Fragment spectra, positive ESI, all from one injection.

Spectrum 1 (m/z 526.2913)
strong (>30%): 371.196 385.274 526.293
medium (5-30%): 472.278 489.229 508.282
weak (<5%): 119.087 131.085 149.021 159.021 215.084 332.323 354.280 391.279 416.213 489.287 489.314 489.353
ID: [M+H]+ of LPE 22:6, C27H44NO7P (rule-based lipid annotation). The chain is known only by its carbons and double bonds. Elutes at 1.3 min.
Peak formulas, by exact mass: 385.274 C25H37O3+; 508.282 C27H43NO6P+; 526.293 C27H45NO7P+ (precursor)

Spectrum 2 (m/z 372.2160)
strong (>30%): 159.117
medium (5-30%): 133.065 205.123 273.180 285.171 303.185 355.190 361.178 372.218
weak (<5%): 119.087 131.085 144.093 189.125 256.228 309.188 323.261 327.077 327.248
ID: C22H30NO4+; most likely C22H26O4 as [M+NH4]+. No structure assigned. Elutes at 1.5 min.
Peak formulas, by exact mass: 133.065 C9H9O+; 159.117 C12H15+; 205.123 C13H17O2+; 303.185 C18H25NO3+•; 355.190 C22H27O4+; 372.218 C22H30NO4+ (precursor)

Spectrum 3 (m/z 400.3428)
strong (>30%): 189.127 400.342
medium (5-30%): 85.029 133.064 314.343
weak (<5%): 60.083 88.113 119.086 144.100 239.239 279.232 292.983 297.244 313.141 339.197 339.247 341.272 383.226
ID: Ion formula C23H46NO4+; adduct and structure open. Elutes at 1.5 min.
Peak formulas, by exact mass: 85.029 C4H5O2+; 88.113 C5H14N+; 119.086 C9H11+; 133.064 C9H9O+; 189.127 C13H17O+; 297.244 C18H33O3+; 314.343 C20H44NO+; 400.342 C23H46NO4+ (precursor)

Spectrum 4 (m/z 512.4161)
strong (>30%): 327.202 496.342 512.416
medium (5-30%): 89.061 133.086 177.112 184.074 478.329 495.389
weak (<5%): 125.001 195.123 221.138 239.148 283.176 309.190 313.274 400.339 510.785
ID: C26H58NO8+; most likely C26H54O8 as [M+NH4]+. No structure assigned. Elutes at 1.6 min.
Peak formulas, by exact mass: 133.086 C6H13O3+; 177.112 C8H17O4+; 184.074 C9H12O4+•; 327.202 C14H31O8+; 495.389 C26H55O8+; 512.416 C26H58NO8+ (precursor)
Possible structures for C26H54O8 [M+NH4]+ (probability): Dodecylheptaglycol, CCCCCCCCCCCCOCCOCCOCCOCCOCCOCCOCCO (24%); CCCCCCCCCCC(C)OCCOCCOCCOCCOCCOCCOCCO (in silico) (4%); CCCCCCCC(CCCC)OCCOCCOCCOCCOCCOCCOCCO (4%); none of these (68%)

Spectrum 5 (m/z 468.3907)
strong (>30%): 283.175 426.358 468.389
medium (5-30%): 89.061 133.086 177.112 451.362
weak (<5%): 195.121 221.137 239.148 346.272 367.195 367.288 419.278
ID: C24H54NO7+; most likely C24H50O7 as [M+NH4]+. No structure assigned. Class: Organooxygen compounds. Elutes at 1.6 min.
Peak formulas, by exact mass: 283.175 C12H27O7+; 451.362 C24H51O7+; 468.389 C24H54NO7+ (precursor)
Possible structures for C24H50O7 [M+NH4]+ (probability): Hexaethylene glycol monododecyl ether, CCCCCCCCCCCCOCCOCCOCCOCCOCCOCCO (45%); CCCCCCCCCCC(C)OCCOCCOCCOCCOCCOCCO (in silico) (4%); CCCCCCCC(CCCC)OCCOCCOCCOCCOCCOCCO (3%); none of these (48%)

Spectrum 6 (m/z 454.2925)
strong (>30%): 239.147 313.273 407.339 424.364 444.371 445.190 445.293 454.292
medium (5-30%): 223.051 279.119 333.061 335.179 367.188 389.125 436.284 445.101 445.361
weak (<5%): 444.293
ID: Lipid: LPE 16:0 (C21H44NO7P, [M+H]+). Elutes at 1.6 min.
Peak formulas, by exact mass: 223.051 C11H12O3P+; 313.273 C19H37O3+; 367.188 C16H32O7P+; 436.284 C21H43NO6P+; 454.292 C21H45NO7P+ (precursor)

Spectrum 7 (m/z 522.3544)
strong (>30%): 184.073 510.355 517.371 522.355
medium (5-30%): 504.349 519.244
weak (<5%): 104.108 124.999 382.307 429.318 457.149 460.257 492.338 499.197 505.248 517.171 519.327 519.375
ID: Lipid: LPC 18:1 (C26H52NO7P, [M+H]+). Double-bond position and branching are not determined. Elutes at 1.7 min.
Peak formulas, by exact mass: 104.108 C5H14NO+; 184.073 C5H15NO4P+; 522.355 C26H53NO7P+ (precursor)

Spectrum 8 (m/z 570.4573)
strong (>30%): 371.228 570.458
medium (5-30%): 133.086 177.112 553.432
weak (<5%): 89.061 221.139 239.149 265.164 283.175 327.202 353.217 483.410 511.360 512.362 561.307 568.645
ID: C29H64NO9+; most likely C29H60O9 as [M+NH4]+. No structure assigned. Class: Organooxygen compounds. Elutes at 2.0 min.
Peak formulas, by exact mass: 89.061 C4H9O2+; 133.086 C6H13O3+; 177.112 C8H17O4+; 221.139 C10H21O5+; 283.175 C12H27O7+; 327.202 C14H31O8+; 371.228 C16H35O9+; 553.432 C29H61O9+; 570.458 C29H64NO9+ (precursor)
Possible structures for C29H60O9 [M+NH4]+ (probability): CCCCCCCCCCCC(C)OCCOCCOCCOCCOCCOCCOCCOCCO (23%); CCCCCCCCCCCCCOCCOCCOCCOCCOCCOCCOCCOCCO (6%); CCCCCCC(CCCCCC)OCCOCCOCCOCCOCCOCCOCCOCCO (in silico) (3%); none of these (68%)

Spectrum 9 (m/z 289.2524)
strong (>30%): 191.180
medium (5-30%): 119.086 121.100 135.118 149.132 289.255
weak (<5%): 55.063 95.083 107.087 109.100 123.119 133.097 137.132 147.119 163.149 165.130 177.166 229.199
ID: Ion formula C20H33O+; adduct and structure open. Elutes at 2.0 min.
Peak formulas, by exact mass: 119.086 C9H11+; 121.100 C9H13+; 135.118 C10H15+; 137.132 C10H17+; 149.132 C11H17+; 191.180 C14H23+; 289.255 C20H33O+ (precursor)

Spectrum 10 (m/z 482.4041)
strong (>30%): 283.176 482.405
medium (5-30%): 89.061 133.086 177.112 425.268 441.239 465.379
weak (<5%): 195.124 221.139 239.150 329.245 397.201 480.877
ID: C25H56NO7+; most likely C25H52O7 as [M+NH4]+. No structure assigned. Class: Organooxygen compounds. Elutes at 2.1 min.
Peak formulas, by exact mass: 283.176 C12H27O7+; 465.379 C25H53O7+; 482.405 C25H56NO7+ (precursor)
Possible structures for C25H52O7 [M+NH4]+ (probability): CCCCCCCCCCCCCOCCOCCOCCOCCOCCOCCO (22%); CCCCCCCCCCCC(C)OCCOCCOCCOCCOCCOCCO (in silico) (10%); none of these (68%)

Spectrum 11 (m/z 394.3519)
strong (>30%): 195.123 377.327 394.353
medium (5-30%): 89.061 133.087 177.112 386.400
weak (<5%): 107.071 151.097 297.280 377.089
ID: C21H48NO5+; most likely C21H44O5 as [M+NH4]+. No structure assigned. Class: Organooxygen compounds. Elutes at 2.1 min.
Peak formulas, by exact mass: 151.097 C6H15O4+; 195.123 C8H19O5+; 377.327 C21H45O5+; 394.353 C21H48NO5+ (precursor)
Possible structures for C21H44O5 [M+NH4]+ (probability): 2-[2-[2-(2-tridecoxyethoxy)ethoxy]ethoxy]ethanol, CCCCCCCCCCCCCOCCOCCOCCOCCO (26%); 2-[2-[2-[2-(11-methyldodecoxy)ethoxy]ethoxy]ethoxy]ethanol, CC(C)CCCCCCCCCCOCCOCCOCCOCCO (3%); none of these (71%)

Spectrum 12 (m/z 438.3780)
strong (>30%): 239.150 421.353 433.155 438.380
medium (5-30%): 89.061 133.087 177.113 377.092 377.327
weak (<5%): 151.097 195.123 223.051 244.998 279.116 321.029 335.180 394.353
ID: C23H52NO6+; most likely C23H48O6 as [M+NH4]+. No structure assigned. Class: Organooxygen compounds. Elutes at 2.1 min.
Peak formulas, by exact mass: 195.123 C8H19O5+; 239.150 C10H23O6+; 377.327 C21H45O5+; 421.353 C23H49O6+; 438.380 C23H52NO6+ (precursor)
Possible structures for C23H48O6 [M+NH4]+ (probability): 2-[2-[2-[2-(2-tridecoxyethoxy)ethoxy]ethoxy]ethoxy]ethanol, CCCCCCCCCCCCCOCCOCCOCCOCCOCCO (16%); CCCCCCCCCCCC(C)OCCOCCOCCOCCOCCO (in silico) (6%); none of these (78%)

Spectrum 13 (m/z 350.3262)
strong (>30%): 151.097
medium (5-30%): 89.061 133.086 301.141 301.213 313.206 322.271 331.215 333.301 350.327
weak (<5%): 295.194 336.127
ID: C19H44NO4+; most likely C19H40O4 as [M+NH4]+. No structure assigned. Class: Organooxygen compounds. Elutes at 2.2 min.
Peak formulas, by exact mass: 151.097 C6H15O4+; 333.301 C19H41O4+; 350.327 C19H44NO4+ (precursor)
Possible structures for C19H40O4 [M+NH4]+ (probability): 2-[2-(2-tridecoxyethoxy)ethoxy]ethanol, CCCCCCCCCCCCCOCCOCCOCCO (50%); none of these (50%)

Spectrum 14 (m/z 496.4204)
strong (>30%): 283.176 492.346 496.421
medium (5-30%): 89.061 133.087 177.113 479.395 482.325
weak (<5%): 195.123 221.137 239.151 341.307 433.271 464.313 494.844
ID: C26H58NO7+; most likely C26H54O7 as [M+NH4]+. No structure assigned. Class: Organooxygen compounds. Elutes at 2.4 min.
Peak formulas, by exact mass: 283.176 C12H27O7+; 479.395 C26H55O7+; 496.421 C26H58NO7+ (precursor)
Possible structures for C26H54O7 [M+NH4]+ (probability): 3,6,9,12,15,18-Hexaoxadotriacontan-1-ol, CCCCCCCCCCCCCCOCCOCCOCCOCCOCCOCCO (30%); CCCCCCCCCCCCC(C)OCCOCCOCCOCCOCCOCCO (in silico) (7%); none of these (63%)

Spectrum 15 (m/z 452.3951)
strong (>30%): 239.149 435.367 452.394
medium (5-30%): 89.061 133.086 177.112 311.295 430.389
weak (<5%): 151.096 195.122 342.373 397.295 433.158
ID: C24H54NO6+; most likely C24H50O6 as [M+NH4]+. No structure assigned. Class: Organooxygen compounds. Elutes at 2.5 min.
Peak formulas, by exact mass: 239.149 C10H23O6+; 435.367 C24H51O6+; 452.394 C24H54NO6+ (precursor)
Possible structures for C24H50O6 [M+NH4]+ (probability): CCCCCCCCCCCCCCOCCOCCOCCOCCOCCO (43%); CCCCCCCCCCCCC(C)OCCOCCOCCOCCOCCO (in silico) (5%); none of these (52%)

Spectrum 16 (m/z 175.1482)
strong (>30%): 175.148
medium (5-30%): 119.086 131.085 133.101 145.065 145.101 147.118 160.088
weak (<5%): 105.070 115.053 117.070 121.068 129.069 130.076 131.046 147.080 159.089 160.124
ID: Ion formula C13H19+; adduct and structure open. Elutes at 2.6 min.
Peak formulas, by exact mass: 105.070 C8H9+; 117.070 C9H9+; 119.086 C9H11+; 131.085 C10H11+; 133.101 C10H13+; 145.101 C11H13+; 147.118 C11H15+; 160.124 C12H16+•; 175.148 C13H19+ (precursor)

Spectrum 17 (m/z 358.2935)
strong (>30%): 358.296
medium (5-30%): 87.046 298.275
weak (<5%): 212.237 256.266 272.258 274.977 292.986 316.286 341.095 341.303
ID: Ion formula C20H40NO4+; adduct and structure open. Elutes at 2.8 min.
Peak formulas, by exact mass: 212.237 C14H30N+; 272.258 C16H34NO2+; 298.275 C18H36NO2+; 316.286 C18H38NO3+; 358.296 C20H40NO4+ (precursor)

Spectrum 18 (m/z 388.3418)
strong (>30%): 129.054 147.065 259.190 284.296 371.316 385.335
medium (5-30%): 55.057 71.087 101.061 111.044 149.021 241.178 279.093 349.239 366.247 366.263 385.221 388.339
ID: Ion formula C22H46NO4+; adduct and structure open. Class: Fatty Acyls. Elutes at 3.4 min.
Peak formulas, by exact mass: 101.061 C5H9O2+; 111.044 C6H7O2+; 129.054 C6H9O3+; 147.065 C6H11O4+; 259.190 C14H27O4+; 284.296 C18H38NO+; 371.316 C22H43O4+; 388.339 C22H46NO4+ (precursor)

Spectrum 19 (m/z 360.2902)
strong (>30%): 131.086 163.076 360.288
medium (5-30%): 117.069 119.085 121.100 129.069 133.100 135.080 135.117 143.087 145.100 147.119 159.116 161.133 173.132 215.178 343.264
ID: Ion formula C23H38NO2+; adduct and structure open. Elutes at 3.7 min.
Peak formulas, by exact mass: 117.069 C9H9+; 119.085 C9H11+; 129.069 C10H9+; 131.086 C10H11+; 135.080 C9H11O+; 135.117 C10H15+; 159.116 C12H15+; 161.133 C12H17+; 163.076 C10H11O2+; 173.132 C13H17+; 215.178 C16H23+; 343.264 C23H35O2+; 360.288 C23H38NO2+ (precursor)

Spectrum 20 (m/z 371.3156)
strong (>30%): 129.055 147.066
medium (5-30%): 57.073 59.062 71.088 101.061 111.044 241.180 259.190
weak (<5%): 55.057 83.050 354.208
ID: Level 2: Di(2-ethylhexyl) adipate | C22H42O4 | [M+H]+ | CCCCC(CC)COC(=O)CCCCC(=O)OCC(CC)CCCC. Elutes at 4.1 min.
Peak formulas, by exact mass: 83.050 C5H7O+; 101.061 C5H9O2+; 111.044 C6H7O2+; 129.055 C6H9O3+; 147.066 C6H11O4+; 241.180 C14H25O3+ (*C(=O)CCCCC(=O)OCC(CC)CCCC); 259.190 C14H27O4+ (*OC(=O)CCCCC(=O)OCC(CC)CCCC)

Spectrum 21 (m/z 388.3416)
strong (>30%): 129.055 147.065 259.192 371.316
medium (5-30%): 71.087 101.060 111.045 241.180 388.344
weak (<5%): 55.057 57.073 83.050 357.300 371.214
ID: Ion formula C22H46NO4+; adduct and structure open. Elutes at 4.1 min.
Peak formulas, by exact mass: 101.060 C5H9O2+; 111.045 C6H7O2+; 129.055 C6H9O3+; 147.065 C6H11O4+; 259.192 C14H27O4+; 371.316 C22H43O4+; 388.344 C22H46NO4+ (precursor)

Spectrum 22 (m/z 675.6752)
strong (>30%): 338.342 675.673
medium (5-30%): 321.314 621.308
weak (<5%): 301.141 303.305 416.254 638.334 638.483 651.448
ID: Ion formula C44H87N2O2+; adduct and structure open. Elutes at 4.5 min.
Peak formulas, by exact mass: 303.305 C22H39+; 321.314 C22H41O+; 338.342 C22H44NO+; 675.673 C44H87N2O2+ (precursor)

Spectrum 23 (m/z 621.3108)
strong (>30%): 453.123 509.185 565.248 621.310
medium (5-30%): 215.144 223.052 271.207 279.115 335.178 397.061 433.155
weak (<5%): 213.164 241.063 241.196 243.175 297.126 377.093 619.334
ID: C33H51O7P2+; most likely C33H50O7P2 as [M+H]+. No structure assigned. Class: Benzene and substituted derivatives. Elutes at 4.8 min.
Peak formulas, by exact mass: 215.144 C15H19O+; 223.052 C11H12O3P+; 241.063 C11H14O4P+; 241.196 C18H25+; 243.175 C17H23O+; 271.207 C19H27O+; 279.115 C15H20O3P+; 397.061 C17H19O7P2+; 433.155 C19H31O7P2+; 453.123 C21H27O7P2+; 509.185 C25H35O7P2+; 565.248 C29H43O7P2+; 621.310 C33H51O7P2+ (precursor)
Possible structures for C33H50O7P2 [M+H]+ (probability): CC(C)(C)c1ccc(OP2OCC3(CO2)COP(=O)(Oc2ccc(C(C)(C)C)cc2C(C)(C)C)OC3)c(C(C)(C)C)c1 (30%); CC(C)(C)c1ccc(OP2(=O)OCC3(CO2)COP(=O)(c2ccc(C(C)(C)C)cc2C(C)(C)C)OC3)c(C(C)(C)C)c1 (in silico) (4%); none of these (66%)

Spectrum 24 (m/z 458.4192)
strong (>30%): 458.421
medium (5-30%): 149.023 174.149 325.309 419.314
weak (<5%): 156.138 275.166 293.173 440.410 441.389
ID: Ion formula C27H56NO4+; adduct and structure open. Class: Fatty Acyls. Elutes at 4.9 min.
Peak formulas, by exact mass: 156.138 C9H18NO+; 174.149 C9H20NO2+; 325.309 C21H41O2+; 440.410 C27H54NO3+; 458.421 C27H56NO4+ (precursor)
Possible structures for C27H55NO4 [M+H]+ (probability): CCCCCCCCCCCCCCCCCC(=O)OCCCN(CC(C)O)CC(C)O (in silico) (12%); none of these (88%)

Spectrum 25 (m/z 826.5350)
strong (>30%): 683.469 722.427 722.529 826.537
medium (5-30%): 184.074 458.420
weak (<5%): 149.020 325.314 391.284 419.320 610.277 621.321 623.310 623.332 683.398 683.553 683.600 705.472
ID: PC 40:10, C48H76NO8P, [M+H]+; phosphatidylcholine by its class-specific fragments. Elutes at 4.9 min.
Peak formulas, by exact mass: 184.074 C5H15NO4P+; 391.284 C24H39O4+; 458.420 C27H56NO4+; 722.427 C43H63O7P+•; 722.529 C45H73NO4P+; 826.537 C48H77NO8P+ (precursor)

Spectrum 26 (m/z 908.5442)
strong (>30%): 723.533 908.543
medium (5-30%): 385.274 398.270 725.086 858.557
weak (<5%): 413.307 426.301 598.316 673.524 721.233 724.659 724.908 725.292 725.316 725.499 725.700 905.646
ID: Level 3: PS 46:12 | C52H78NO10P | [M+H]+. Elutes at 5.1 min.
Peak formulas, by exact mass: 398.270 C25H36NO3+; 413.307 C27H41O3+; 908.543 C52H79NO10P+ (precursor)

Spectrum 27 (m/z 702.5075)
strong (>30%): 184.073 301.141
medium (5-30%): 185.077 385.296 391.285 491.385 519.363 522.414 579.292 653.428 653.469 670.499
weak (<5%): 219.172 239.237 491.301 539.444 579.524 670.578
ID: phosphatidylcholine; PC 30:2; C38H72NO8P; [M+H]+. Sum composition; the individual chains are not resolved. Elutes at 5.1 min.
Peak formulas, by exact mass: 184.073 C5H15NO4P+; 301.141 C11H26O7P+; 385.296 C22H41O5+; 391.285 C24H39O4+; 491.385 C27H56O5P+

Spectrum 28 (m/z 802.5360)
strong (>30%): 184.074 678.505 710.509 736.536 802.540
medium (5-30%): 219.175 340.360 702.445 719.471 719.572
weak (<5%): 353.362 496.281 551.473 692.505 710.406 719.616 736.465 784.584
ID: phosphatidylcholine; PC 38:8; C46H76NO8P; [M+H]+. Only the total of carbons and double bonds is known. Elutes at 5.1 min.
Peak formulas, by exact mass: 184.074 C5H15NO4P+; 219.175 C15H23O+; 340.360 C22H46NO+; 702.445 C44H63O5P+•; 710.509 C40H73NO7P+; 719.471 C44H66NO5P+•; 802.540 C46H77NO8P+ (precursor)

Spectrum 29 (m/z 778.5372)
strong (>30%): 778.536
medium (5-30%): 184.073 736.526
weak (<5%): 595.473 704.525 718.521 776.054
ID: phosphatidylcholine; PC 36:6; C44H76NO8P; [M+H]+. Elutes at 5.3 min.
Peak formulas, by exact mass: 184.073 C5H15NO4P+; 718.521 C42H73NO6P+; 736.526 C42H75NO7P+; 778.536 C44H77NO8P+ (precursor)

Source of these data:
Sample origin: Mus musculus
Sample: time: 1 year old; material: retinal tissue; genotype: wild type
Project: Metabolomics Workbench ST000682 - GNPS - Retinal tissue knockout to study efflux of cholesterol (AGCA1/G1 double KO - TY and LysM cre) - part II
